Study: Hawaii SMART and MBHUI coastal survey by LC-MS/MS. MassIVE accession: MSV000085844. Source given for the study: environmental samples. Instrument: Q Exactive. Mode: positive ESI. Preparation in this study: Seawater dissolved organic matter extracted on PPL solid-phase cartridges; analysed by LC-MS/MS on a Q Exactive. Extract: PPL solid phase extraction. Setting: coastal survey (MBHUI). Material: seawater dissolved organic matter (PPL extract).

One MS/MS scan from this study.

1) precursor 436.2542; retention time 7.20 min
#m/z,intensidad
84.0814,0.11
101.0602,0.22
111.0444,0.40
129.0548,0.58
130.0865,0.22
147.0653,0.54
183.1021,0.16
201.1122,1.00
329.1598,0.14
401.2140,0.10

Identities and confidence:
1 (436.2542): Ion formula C20H38NO9+; adduct and structure open.
Peaks: m/z 101.0602 C5H9O2+ | m/z 111.0444 C6H7O2+ | m/z 129.0548 C6H9O3+ | m/z 147.0653 C6H11O4+ | m/z 183.1021 C10H15O3+ | m/z 201.1122 C10H17O4+
